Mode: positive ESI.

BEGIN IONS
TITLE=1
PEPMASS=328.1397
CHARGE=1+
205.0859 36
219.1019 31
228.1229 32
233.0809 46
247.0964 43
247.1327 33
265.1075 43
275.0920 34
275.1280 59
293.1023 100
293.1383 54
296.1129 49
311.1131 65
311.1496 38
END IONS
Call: Ion formula C15H22NO7+; adduct and structure open. Estimated probability 1.00. Retention 3.3 min.
Peak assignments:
  311.1131 C15H19O7+
  296.1129 C14H18NO6+
  293.1023 C15H17O6+
  275.0920 C15H15O5+
  265.1075 C14H17O5+
  247.0964 C14H15O4+
  233.0809 C13H13O4+
  228.1229 C11H18NO4+
  219.1019 C13H15O3+
  205.0859 C12H13O3+

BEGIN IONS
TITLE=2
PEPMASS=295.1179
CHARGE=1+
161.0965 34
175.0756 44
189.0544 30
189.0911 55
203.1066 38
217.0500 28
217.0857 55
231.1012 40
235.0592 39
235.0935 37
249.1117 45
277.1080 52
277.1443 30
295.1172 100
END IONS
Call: Ion formula C15H19O6+; adduct and structure open. Estimated probability 0.99. Retention 3.4 min.
Peak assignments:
  295.1172 C15H19O6+ precursor
  277.1080 C15H17O5+
  249.1117 C14H17O4+
  231.1012 C14H15O3+
  217.0857 C13H13O3+
  217.0500 C12H9O4+
  203.1066 C13H15O2+
  189.0911 C12H13O2+
  189.0544 C11H9O3+
  175.0756 C11H11O2+
  161.0965 C11H13O+

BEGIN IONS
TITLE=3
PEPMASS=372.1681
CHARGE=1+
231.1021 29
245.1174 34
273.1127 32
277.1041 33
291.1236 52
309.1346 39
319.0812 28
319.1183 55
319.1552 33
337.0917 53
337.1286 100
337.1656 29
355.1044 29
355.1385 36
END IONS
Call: Likely formula C17H22O8 ([M+NH4]+, ion C17H26NO8+). Estimated probability 0.95. Retention 3.2 min.
Peak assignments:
  355.1385 C17H23O8+
  337.1286 C17H21O7+
  319.1183 C17H19O6+
  309.1346 C16H21O6+
  291.1236 C16H19O5+
  273.1127 C16H17O4+
  245.1174 C15H17O3+
  231.1021 C14H15O3+

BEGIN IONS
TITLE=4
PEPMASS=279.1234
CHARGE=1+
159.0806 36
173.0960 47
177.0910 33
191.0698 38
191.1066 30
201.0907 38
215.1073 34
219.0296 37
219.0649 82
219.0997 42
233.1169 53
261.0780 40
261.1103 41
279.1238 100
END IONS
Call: Ion formula C15H19O5+; adduct and structure open. Estimated probability 1.00. Retention 3.5 min.
Peak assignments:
  279.1238 C15H19O5+ precursor
  233.1169 C14H17O3+
  219.0649 C12H11O4+
  215.1073 C14H15O2+
  201.0907 C13H13O2+
  191.1066 C12H15O2+
  191.0698 C11H11O3+
  177.0910 C11H13O2+
  173.0960 C12H13O+
  159.0806 C11H11O+

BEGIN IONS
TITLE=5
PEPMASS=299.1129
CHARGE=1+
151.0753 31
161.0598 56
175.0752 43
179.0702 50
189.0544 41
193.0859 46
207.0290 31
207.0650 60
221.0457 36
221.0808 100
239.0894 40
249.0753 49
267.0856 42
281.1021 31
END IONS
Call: Likely formula C14H18O7 ([M+H]+, ion C14H19O7+). Estimated probability 0.90. Retention 3.4 min.
Peak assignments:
  281.1021 C14H17O6+
  267.0856 C13H15O6+
  249.0753 C13H13O5+
  221.0808 C12H13O4+
  221.0457 C11H9O5+
  207.0650 C11H11O4+
  193.0859 C11H13O3+
  189.0544 C11H9O3+
  179.0702 C10H11O3+
  175.0752 C11H11O2+
  161.0598 C10H9O2+
  151.0753 C9H11O2+

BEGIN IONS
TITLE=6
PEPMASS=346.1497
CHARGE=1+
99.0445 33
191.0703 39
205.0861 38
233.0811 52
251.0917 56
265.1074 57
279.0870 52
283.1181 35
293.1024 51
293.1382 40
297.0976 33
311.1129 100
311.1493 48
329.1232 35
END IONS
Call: Likely formula C15H20O8 ([M+NH4]+, ion C15H24NO8+). Estimated probability 0.96. Retention 3.3 min.
Peak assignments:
  329.1232 C15H21O8+
  311.1129 C15H19O7+
  297.0976 C14H17O7+
  293.1024 C15H17O6+
  283.1181 C14H19O6+
  279.0870 C14H15O6+
  265.1074 C14H17O5+
  251.0917 C13H15O5+
  233.0811 C13H13O4+
  205.0861 C12H13O3+
  99.0445 C5H7O2+

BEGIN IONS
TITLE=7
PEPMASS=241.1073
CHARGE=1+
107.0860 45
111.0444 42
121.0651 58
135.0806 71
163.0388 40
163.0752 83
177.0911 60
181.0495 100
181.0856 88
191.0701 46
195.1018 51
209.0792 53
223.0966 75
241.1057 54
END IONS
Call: Unassigned. Retention 3.3 min.

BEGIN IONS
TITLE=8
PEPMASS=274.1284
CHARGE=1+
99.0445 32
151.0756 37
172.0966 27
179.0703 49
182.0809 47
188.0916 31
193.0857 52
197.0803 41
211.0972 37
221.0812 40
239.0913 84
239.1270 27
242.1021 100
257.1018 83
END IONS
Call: Ion formula C12H20NO6+; adduct and structure open. Estimated probability 0.99. Retention 3.1 min.
Peak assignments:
  257.1018 C12H17O6+
  242.1021 C11H16NO5+
  239.0913 C12H15O5+
  221.0812 C12H13O4+
  211.0972 C11H15O4+
  197.0803 C10H13O4+
  193.0857 C11H13O3+
  188.0916 C8H14NO4+
  182.0809 C9H12NO3+
  179.0703 C10H11O3+
  172.0966 C8H14NO3+
  151.0756 C9H11O2+
  99.0445 C5H7O2+

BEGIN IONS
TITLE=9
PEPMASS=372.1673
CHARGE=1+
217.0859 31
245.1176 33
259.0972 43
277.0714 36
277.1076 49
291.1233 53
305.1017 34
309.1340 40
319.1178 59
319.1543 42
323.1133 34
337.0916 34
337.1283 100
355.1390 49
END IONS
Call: Likely formula C17H22O8 ([M+NH4]+, ion C17H26NO8+). Estimated probability 0.95. Retention 3.5 min.
Peak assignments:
  355.1390 C17H23O8+
  337.1283 C17H21O7+
  323.1133 C16H19O7+
  319.1178 C17H19O6+
  309.1340 C16H21O6+
  305.1017 C16H17O6+
  291.1233 C16H19O5+
  277.1076 C15H17O5+
  277.0714 C14H13O6+
  259.0972 C15H15O4+
  245.1176 C15H17O3+

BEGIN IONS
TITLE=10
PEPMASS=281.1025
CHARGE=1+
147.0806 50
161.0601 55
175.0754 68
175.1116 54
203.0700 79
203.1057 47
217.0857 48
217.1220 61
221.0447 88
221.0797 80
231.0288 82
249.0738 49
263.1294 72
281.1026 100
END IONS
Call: Ion formula C14H17O6+; adduct and structure open. Estimated probability 0.94. Retention 3.4 min.
Peak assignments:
  281.1026 C14H17O6+ precursor
  221.0447 C11H9O5+
  217.0857 C13H13O3+
  203.0700 C12H11O3+
  175.1116 C12H15O+
  175.0754 C11H11O2+
  161.0601 C10H9O2+
  147.0806 C10H11O+

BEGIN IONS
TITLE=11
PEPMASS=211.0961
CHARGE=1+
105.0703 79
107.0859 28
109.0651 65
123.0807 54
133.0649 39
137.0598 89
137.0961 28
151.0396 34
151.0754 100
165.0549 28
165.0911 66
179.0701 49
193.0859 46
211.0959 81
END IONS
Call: Ion formula C11H15O4+; adduct and structure open. Estimated probability 1.00. Retention 3.3 min.
Peak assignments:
  211.0959 C11H15O4+ precursor
  193.0859 C11H13O3+
  179.0701 C10H11O3+
  165.0911 C10H13O2+
  165.0549 C9H9O3+
  151.0754 C9H11O2+
  151.0396 C8H7O3+
  137.0961 C9H13O+
  137.0598 C8H9O2+
  133.0649 C9H9O+
  123.0807 C8H11O+
  109.0651 C7H9O+
  107.0859 C8H11+
  105.0703 C8H9+

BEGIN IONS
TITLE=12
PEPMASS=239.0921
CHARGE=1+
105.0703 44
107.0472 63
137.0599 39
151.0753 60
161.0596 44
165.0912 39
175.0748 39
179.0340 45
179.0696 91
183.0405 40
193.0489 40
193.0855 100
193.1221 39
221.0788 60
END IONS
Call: Ion formula C12H15O5+; adduct and structure open. Estimated probability 0.95. Retention 3.0 min.
Peak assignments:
  193.0855 C11H13O3+
  179.0340 C9H7O4+
  165.0912 C10H13O2+
  161.0596 C10H9O2+
  151.0753 C9H11O2+
  137.0599 C8H9O2+
  105.0703 C8H9+

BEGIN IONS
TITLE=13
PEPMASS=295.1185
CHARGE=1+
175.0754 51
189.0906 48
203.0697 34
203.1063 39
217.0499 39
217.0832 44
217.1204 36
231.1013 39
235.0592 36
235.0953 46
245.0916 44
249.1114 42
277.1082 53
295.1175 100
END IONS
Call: Ion formula C15H19O6+; adduct and structure open. Estimated probability 1.00. Retention 3.5 min.
Peak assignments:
  295.1175 C15H19O6+ precursor
  277.1082 C15H17O5+
  231.1013 C14H15O3+
  217.0499 C12H9O4+
  203.1063 C13H15O2+
  203.0697 C12H11O3+
  189.0906 C12H13O2+
  175.0754 C11H11O2+

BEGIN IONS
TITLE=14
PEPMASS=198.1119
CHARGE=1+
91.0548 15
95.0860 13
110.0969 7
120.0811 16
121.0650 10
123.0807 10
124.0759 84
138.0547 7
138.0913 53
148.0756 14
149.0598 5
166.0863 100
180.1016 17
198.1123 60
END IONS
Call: Ion formula C10H16NO3+; adduct and structure open. Estimated probability 1.00. Retention 3.3 min.
Peak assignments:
  198.1123 C10H16NO3+ precursor
  180.1016 C10H14NO2+
  166.0863 C9H12NO2+
  149.0598 C9H9O2+
  148.0756 C9H10NO+
  138.0913 C8H12NO+
  138.0547 C7H8NO2+
  124.0759 C7H10NO+
  123.0807 C8H11O+
  121.0650 C8H9O+
  120.0811 C8H10N+
  110.0969 C7H12N+
  95.0860 C7H11+
  91.0548 C7H7+

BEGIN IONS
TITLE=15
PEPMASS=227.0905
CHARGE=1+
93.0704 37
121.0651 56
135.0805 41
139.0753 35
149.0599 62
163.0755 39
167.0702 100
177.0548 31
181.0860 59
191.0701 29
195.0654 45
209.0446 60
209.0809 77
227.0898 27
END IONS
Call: Ion formula C11H15O5+; adduct and structure open. Estimated probability 0.99. Retention 3.0 min.
Peak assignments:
  227.0898 C11H15O5+ precursor
  209.0809 C11H13O4+
  195.0654 C10H11O4+
  191.0701 C11H11O3+
  181.0860 C10H13O3+
  177.0548 C10H9O3+
  167.0702 C9H11O3+
  163.0755 C10H11O2+
  149.0599 C9H9O2+
  139.0753 C8H11O2+
  135.0805 C9H11O+
  121.0651 C8H9O+
  93.0704 C7H9+

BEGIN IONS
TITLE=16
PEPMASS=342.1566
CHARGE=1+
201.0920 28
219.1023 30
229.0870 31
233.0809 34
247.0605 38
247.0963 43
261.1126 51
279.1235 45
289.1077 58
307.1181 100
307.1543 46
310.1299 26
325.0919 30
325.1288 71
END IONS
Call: Ion formula C16H24NO7+; adduct and structure open. Estimated probability 1.00. Retention 3.4 min.
Peak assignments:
  325.1288 C16H21O7+
  310.1299 C15H20NO6+
  307.1181 C16H19O6+
  289.1077 C16H17O5+
  279.1235 C15H19O5+
  261.1126 C15H17O4+
  247.0963 C14H15O4+
  247.0605 C13H11O5+
  233.0809 C13H13O4+
  229.0870 C14H13O3+
  219.1023 C13H15O3+
  201.0920 C13H13O2+

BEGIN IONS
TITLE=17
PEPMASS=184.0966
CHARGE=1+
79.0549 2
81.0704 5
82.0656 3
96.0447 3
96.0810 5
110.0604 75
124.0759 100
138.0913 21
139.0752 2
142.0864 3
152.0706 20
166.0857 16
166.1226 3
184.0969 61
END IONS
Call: Ion formula C9H14NO3+; adduct and structure open. Estimated probability 1.00. Retention 3.2 min.
Peak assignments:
  184.0969 C9H14NO3+ precursor
  152.0706 C8H10NO2+
  138.0913 C8H12NO+
  124.0759 C7H10NO+
  110.0604 C6H8NO+
  96.0810 C6H10N+
  81.0704 C6H9+

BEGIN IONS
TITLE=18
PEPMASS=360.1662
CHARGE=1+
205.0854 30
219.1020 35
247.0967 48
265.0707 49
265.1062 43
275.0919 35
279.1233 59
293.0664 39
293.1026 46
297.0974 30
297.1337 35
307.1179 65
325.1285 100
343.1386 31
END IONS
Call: Likely formula C16H22O8 ([M+NH4]+, ion C16H26NO8+). Estimated probability 0.98. Retention 3.4 min.
Peak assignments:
  343.1386 C16H23O8+
  325.1285 C16H21O7+
  307.1179 C16H19O6+
  297.1337 C15H21O6+
  297.0974 C14H17O7+
  293.1026 C15H17O6+
  279.1233 C15H19O5+
  275.0919 C15H15O5+
  265.0707 C13H13O6+
  247.0967 C14H15O4+
  219.1020 C13H15O3+

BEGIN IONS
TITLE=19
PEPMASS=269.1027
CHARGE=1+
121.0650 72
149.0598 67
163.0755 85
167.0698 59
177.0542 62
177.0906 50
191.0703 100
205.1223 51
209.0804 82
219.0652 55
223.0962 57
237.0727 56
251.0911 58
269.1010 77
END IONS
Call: Ion formula C13H17O6+; adduct and structure open. Estimated probability 1.00. Retention 3.3 min.
Peak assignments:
  269.1010 C13H17O6+ precursor
  251.0911 C13H15O5+
  223.0962 C12H15O4+
  219.0652 C12H11O4+
  209.0804 C11H13O4+
  191.0703 C11H11O3+
  177.0906 C11H13O2+
  177.0542 C10H9O3+
  167.0698 C9H11O3+
  163.0755 C10H11O2+
  149.0598 C9H9O2+
  121.0650 C8H9O+

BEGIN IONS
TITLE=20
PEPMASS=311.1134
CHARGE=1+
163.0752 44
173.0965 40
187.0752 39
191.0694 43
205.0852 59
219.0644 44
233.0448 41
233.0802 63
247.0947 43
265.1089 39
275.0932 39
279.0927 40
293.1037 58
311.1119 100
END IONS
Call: Ion formula C15H19O7+; adduct and structure open. Another ion of the same compound would help confirm this. Estimated probability 0.93. Retention 3.2 min.
Peak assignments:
  311.1119 C15H19O7+ precursor
  293.1037 C15H17O6+
  275.0932 C15H15O5+
  265.1089 C14H17O5+
  233.0802 C13H13O4+
  233.0448 C12H9O5+
  187.0752 C12H11O2+
  173.0965 C12H13O+
  163.0752 C10H11O2+

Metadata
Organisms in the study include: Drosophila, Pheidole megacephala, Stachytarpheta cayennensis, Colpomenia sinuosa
MS platform: Q Exactive
Preparation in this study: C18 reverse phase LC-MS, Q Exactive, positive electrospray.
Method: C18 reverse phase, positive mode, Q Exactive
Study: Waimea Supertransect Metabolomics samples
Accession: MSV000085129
